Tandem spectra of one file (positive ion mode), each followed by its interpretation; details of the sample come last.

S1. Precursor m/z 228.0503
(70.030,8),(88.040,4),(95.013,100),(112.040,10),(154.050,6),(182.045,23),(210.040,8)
C9H10NO6+; most likely C9H9NO6 as [M+H]+. No structure assigned. Estimated probability 0.97. CE 27.5.
Chance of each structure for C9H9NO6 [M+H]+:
2-(furan-2-carbonylamino)butanedioic acid, O=C(O)CC(NC(=O)c1ccco1)C(=O)O (in silico), p=0.18
none of these, p=0.82

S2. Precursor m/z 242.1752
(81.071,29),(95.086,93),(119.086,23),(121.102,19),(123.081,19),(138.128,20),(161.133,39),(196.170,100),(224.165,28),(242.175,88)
Fragments: 196.170 C12H22NO+, 161.133 C12H17+, 95.086 C7H11+. C13H24NO3+; most likely C13H23NO3 as [M+H]+. No structure assigned. Estimated probability 0.87. CE 27.5.

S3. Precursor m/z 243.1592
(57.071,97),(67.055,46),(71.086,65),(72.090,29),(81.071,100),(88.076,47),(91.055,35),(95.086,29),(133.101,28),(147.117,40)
Fragments: 81.071 C6H9+, 71.086 C5H11+, 67.055 C5H7+, 57.071 C4H9+. C13H23O4+; most likely C13H22O4 as [M+H]+. No structure assigned. Estimated probability 0.91. CE 27.5.

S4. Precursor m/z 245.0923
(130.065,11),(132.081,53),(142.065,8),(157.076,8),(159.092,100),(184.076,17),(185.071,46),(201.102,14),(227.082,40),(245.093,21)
Assigned ions: 159.092 C10H11N2+, 132.081 C9H10N+. The ion is C13H13N2O3+. Estimated probability 1.00. CE 27.5.
Chance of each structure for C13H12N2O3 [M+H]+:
O=C(O)CC(=O)NC=Cc1c[nH]c2ccccc12 (in silico), p=0.10
4-(1H-indol-3-yl)-2-oxopyrrolidine-3-carboxylic acid, O=C(O)C1C(=O)NCC1c1c[nH]c2ccccc12, p=0.08
none of these, p=0.82

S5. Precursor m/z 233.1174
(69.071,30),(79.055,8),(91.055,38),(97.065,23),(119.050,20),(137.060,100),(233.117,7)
Fragment formulas: 137.060 C8H9O2+, 97.065 C6H9O+, 91.055 C7H7+, 69.071 C5H9+. The ion is C14H17O3+. Estimated probability 1.00. CE 27.5.

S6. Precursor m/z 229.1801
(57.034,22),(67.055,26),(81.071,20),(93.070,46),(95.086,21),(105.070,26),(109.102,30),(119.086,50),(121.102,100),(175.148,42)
Fragment formulas: 121.102 C9H13+, 119.086 C9H11+, 93.070 C7H9+. C13H25O3+; most likely C13H24O3 as [M+H]+. No structure assigned. Estimated probability 0.91. CE 27.5.

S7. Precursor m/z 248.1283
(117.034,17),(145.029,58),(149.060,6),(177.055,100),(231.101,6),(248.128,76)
Fragments: 177.055 C10H9O3+, 145.029 C9H5O2+, 117.034 C8H5O+. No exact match. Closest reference: Feruloylputrescine, COc1cc(C=CC(=O)NCCCCN)ccc1O ([M+H]+ 265.1547), shifted by -17.0265 (-H3N). That gives C14H18NO3+. Most simply ammonia lost, in the source or from an ammonium adduct, position undetermined. Treat the relationship as a lead only. CE 27.5.

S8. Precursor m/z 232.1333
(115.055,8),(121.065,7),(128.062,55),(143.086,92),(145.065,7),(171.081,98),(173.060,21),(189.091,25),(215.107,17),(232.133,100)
Fragment formulas: 189.091 C12H13O2+, 171.081 C12H11O+, 143.086 C11H11+. The ion is C14H18NO2+. Estimated probability 0.99. CE 27.5.

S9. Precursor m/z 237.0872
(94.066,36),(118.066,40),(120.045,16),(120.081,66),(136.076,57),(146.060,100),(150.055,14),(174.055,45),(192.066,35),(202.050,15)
Peaks explained: 192.066 C10H10NO3+, 174.055 C10H8NO2+, 146.060 C9H8NO+, 136.076 C8H10NO+, 118.066 C8H8N+, 94.066 C6H8N+. Neutral formula C11H12N2O4 ([M+H]+); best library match Formylkynurenine, SMILES NC(CC(=O)c1ccccc1NC=O)C(=O)O. CE 27.5.

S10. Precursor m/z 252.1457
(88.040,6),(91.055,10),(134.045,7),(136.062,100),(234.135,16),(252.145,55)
Peaks explained: 234.135 C11H16N5O+, 136.062 C5H6N5+, 91.055 C7H7+, 88.040 C3H6NO2+. C11H18N5O2+; most likely C11H17N5O2 as [M+H]+. No structure assigned. Likely class: Imidazopyrimidines. Estimated probability 0.86. CE 27.5.

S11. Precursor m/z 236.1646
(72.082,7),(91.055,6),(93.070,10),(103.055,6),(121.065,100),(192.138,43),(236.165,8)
Assigned ions: 192.138 C12H18NO+, 121.065 C8H9O+, 103.055 C8H7+, 93.070 C7H9+, 91.055 C7H7+, 72.082 C4H10N+. C14H22NO2+; most likely C14H21NO2 as [M+H]+. No structure assigned. Estimated probability 0.93. CE 27.5.

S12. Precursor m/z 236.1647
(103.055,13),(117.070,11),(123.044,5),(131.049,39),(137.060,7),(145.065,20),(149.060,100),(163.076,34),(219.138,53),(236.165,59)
Fragment formulas: 219.138 C14H19O2+, 163.076 C10H11O2+, 149.060 C9H9O2+, 137.060 C8H9O2+, 117.070 C9H9+, 103.055 C8H7+. The ion is C14H22NO2+. Estimated probability 1.00. CE 27.5.

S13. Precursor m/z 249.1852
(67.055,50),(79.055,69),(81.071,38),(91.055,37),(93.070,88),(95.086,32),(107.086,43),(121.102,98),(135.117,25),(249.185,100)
Fragments: 121.102 C9H13+, 93.070 C7H9+. The ion is C16H25O2+. Estimated probability 1.00. CE 27.5.

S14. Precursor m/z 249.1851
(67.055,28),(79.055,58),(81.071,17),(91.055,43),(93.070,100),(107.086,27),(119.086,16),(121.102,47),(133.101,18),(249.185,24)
Peaks explained: 121.102 C9H13+, 107.086 C8H11+, 93.070 C7H9+, 91.055 C7H7+, 79.055 C6H7+, 67.055 C5H7+. The ion is C16H25O2+. Estimated probability 1.00. CE 27.5.

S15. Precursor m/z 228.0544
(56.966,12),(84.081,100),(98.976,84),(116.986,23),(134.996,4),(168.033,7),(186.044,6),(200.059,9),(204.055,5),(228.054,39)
Unassigned. CE 27.5.

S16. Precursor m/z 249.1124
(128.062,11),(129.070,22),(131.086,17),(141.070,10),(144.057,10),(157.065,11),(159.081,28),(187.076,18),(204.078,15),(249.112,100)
Fragment formulas: 187.076 C12H11O2+, 159.081 C11H11O+, 129.070 C10H9+. The ion is C14H17O4+. Estimated probability 1.00. CE 27.5.

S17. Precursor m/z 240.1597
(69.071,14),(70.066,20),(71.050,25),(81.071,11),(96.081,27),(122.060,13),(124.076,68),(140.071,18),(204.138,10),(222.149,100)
Fragment formulas: 222.149 C13H20NO2+, 124.076 C7H10NO+, 96.081 C6H10N+, 71.050 C4H7O+. C13H22NO3+; most likely C13H21NO3 as [M+H]+. No structure assigned. Estimated probability 0.95. CE 27.5.

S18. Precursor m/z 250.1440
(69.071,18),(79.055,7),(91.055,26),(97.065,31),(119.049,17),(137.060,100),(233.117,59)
Main product ions: 233.117 C14H17O3+, 137.060 C8H9O2+, 97.065 C6H9O+, 91.055 C7H7+. The ion is C14H20NO3+. Estimated probability 0.99. CE 27.5.

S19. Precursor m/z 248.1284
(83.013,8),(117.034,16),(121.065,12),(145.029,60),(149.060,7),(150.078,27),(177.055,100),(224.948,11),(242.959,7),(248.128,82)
Main product ions: 177.055 C10H9O3+, 145.029 C9H5O2+. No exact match. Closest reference: Feruloylputrescine, COc1cc(C=CC(=O)NCCCCN)ccc1O ([M+H]+ 265.1547), shifted by -17.0265 (-H3N). Ion formula C14H18NO3+. The formula is firmer than the structure. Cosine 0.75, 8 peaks. CE 27.5.

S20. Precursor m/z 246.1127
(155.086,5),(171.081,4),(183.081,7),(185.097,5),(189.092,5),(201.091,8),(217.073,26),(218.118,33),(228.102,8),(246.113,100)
Main product ions: 228.102 C14H14NO2+, 218.118 C13H16NO2+, 201.091 C13H13O2+, 189.092 C12H13O2+, 183.081 C13H11O+, 155.086 C12H11+. The ion is C14H16NO3+. Estimated probability 0.99. CE 27.5.

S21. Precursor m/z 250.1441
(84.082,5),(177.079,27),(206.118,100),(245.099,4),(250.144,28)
Fragment formulas: 206.118 C12H16NO2+, 84.082 C5H10N+. The ion is C14H20NO3+. Estimated probability 0.99. CE 27.5.

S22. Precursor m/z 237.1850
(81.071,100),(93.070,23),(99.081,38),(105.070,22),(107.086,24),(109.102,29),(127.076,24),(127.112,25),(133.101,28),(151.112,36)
Fragment formulas: 151.112 C10H15O+, 99.081 C6H11O+, 81.071 C6H9+. The ion is C15H25O2+. Estimated probability 1.00. CE 27.5.

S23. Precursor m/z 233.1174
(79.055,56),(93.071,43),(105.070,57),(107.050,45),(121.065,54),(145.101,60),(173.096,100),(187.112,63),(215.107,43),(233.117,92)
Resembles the [M+H]+ spectrum of Leucodin (CC1=C2C(=O)CC(C)=C2C2OC(=O)C(C)C2CC1, m/z 247.1329); the precursor differs by -CH2. Ion C14H17O3+, neutral C14H16O3. The link is tentative. CE 27.5.

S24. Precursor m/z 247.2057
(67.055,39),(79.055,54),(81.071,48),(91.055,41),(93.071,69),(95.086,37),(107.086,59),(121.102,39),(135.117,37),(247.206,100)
Peaks explained: 107.086 C8H11+, 93.071 C7H9+, 81.071 C6H9+, 79.055 C6H7+. The ion is C17H27O+. Estimated probability 1.00. CE 27.5.

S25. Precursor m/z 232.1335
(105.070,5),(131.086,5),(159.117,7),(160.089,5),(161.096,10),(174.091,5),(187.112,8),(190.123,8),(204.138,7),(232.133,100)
Fragments: 190.123 C12H16NO+, 161.096 C11H13O+. The ion is C14H18NO2+. Estimated probability 0.99. CE 27.5.

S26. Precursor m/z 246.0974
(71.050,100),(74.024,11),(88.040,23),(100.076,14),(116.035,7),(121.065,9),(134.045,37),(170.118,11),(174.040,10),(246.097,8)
Fragments: 134.045 C4H8NO4+, 88.040 C3H6NO2+, 71.050 C4H7O+. C10H16NO6+; most likely C10H15NO6 as [M+H]+. No structure assigned. Likely class: Carboxylic acids and derivatives. Estimated probability 0.97. CE 27.5.

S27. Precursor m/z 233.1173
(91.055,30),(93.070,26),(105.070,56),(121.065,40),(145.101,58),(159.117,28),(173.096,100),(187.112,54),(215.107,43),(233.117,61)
Main product ions: 187.112 C13H15O+, 173.096 C12H13O+, 145.101 C11H13+, 105.070 C8H9+. The ion is C14H17O3+. Estimated probability 1.00. CE 27.5.

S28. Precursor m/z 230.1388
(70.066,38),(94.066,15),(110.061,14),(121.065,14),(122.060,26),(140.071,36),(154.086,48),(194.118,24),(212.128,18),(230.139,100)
Assigned ions: 154.086 C8H12NO2+, 140.071 C7H10NO2+, 122.060 C7H8NO+, 70.066 C4H8N+. The ion is C11H20NO4+. Estimated probability 0.99. CE 27.5.

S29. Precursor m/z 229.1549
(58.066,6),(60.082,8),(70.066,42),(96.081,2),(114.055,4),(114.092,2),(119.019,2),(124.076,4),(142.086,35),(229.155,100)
Fragment formulas: 142.086 C7H12NO2+, 124.076 C7H10NO+, 114.055 C5H8NO2+, 70.066 C4H8N+, 60.082 C3H10N+, 58.066 C3H8N+. The ion is C11H21N2O3+. Estimated probability 1.00. CE 27.5.
Chance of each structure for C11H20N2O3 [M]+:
Tmap, CC(C(=O)N1CCCC1C(=O)[O-])[N+](C)(C)C, p=0.30
none of these, p=0.70

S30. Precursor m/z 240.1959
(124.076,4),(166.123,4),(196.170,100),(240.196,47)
Fragment formulas: 196.170 C12H22NO+, 166.123 C10H16NO+, 124.076 C7H10NO+. The ion is C14H26NO2+. Estimated probability 0.98. CE 27.5.

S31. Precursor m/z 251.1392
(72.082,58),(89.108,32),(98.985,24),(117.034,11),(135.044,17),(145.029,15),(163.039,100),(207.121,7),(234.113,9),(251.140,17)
Assigned ions: 163.039 C9H7O3+, 135.044 C8H7O2+, 89.108 C4H13N2+, 72.082 C4H10N+. Best structure, with high confidence: Caffeoyl putrescin, NCCCCNC(=O)C=Cc1ccc(O)c(O)c1 (C13H18N2O3, [M+H]+). Estimated probability 0.96. CE 27.5.
Chance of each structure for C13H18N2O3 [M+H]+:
Caffeoyl putrescin, NCCCCNC(=O)C=Cc1ccc(O)c(O)c1, p=0.96
none of these, p=0.04

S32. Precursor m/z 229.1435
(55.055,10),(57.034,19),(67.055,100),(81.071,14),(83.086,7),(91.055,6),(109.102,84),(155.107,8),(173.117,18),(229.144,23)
Main product ions: 173.117 C9H17O3+, 109.102 C8H13+, 67.055 C5H7+, 57.034 C3H5O+. C12H21O4+; most likely C12H20O4 as [M+H]+. No structure assigned. Estimated probability 0.96. CE 27.5.

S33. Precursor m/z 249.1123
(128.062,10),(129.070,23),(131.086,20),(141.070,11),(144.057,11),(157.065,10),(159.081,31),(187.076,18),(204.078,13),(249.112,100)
Assigned ions: 187.076 C12H11O2+, 159.081 C11H11O+, 157.065 C11H9O+, 141.070 C11H9+, 131.086 C10H11+, 129.070 C10H9+. The ion is C14H17O4+. Estimated probability 1.00. CE 27.5.

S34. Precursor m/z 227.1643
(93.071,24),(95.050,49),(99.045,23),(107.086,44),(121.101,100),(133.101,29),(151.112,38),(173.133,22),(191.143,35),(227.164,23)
Peaks explained: 151.112 C10H15O+, 121.101 C9H13+, 107.086 C8H11+, 95.050 C6H7O+. C13H23O3+; most likely C13H22O3 as [M+H]+. No structure assigned. Estimated probability 0.96. CE 27.5.

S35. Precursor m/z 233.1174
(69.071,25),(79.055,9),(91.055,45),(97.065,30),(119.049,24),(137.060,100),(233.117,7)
Fragment formulas: 137.060 C8H9O2+, 97.065 C6H9O+, 91.055 C7H7+, 69.071 C5H9+. Level 3: related to the [M+H]+ ion of a known compound, CCCC=CC(=O)NC(Cc1ccccc1)C(=O)O, with -CH3N (-29.0265 Da). Formula C14H16O3, [M+H]+. Treat the relationship as a lead only. CE 27.5.

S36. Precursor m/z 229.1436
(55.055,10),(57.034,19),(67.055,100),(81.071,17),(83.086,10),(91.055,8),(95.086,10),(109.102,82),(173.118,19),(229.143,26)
Assigned ions: 109.102 C8H13+, 67.055 C5H7+. C12H21O4+; most likely C12H20O4 as [M+H]+. No structure assigned. Estimated probability 0.95. CE 27.5.

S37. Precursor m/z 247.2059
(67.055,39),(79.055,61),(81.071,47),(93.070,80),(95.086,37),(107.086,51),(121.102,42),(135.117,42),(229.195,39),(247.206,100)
Main product ions: 93.070 C7H9+, 79.055 C6H7+. The ion is C17H27O+. Estimated probability 1.00. CE 27.5.

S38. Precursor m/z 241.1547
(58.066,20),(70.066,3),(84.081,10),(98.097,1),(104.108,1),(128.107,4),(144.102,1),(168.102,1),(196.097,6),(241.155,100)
Fragment formulas: 196.097 C10H14NO3+, 84.081 C5H10N+, 58.066 C3H8N+. The ion is C12H21N2O3+. Estimated probability 1.00. CE 27.5.
Chance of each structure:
N,N-dimethyl-prolyl-proline, C[N+]1(C)CCCC1C(=O)N1CCCC1C(=O)O as [M]+, p=0.30
CN(C)CCC=CC(=O)N1CCCC1C(=O)O as [M+H]+ (in silico), p=0.03
none of these, p=0.67

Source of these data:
Organism listed for the study: Calliandra haematocephala
Acquired on: Q Exactive
Dataset: Reference metabolome of Calliandra haematocephala, several tissues, redundant spectra removed
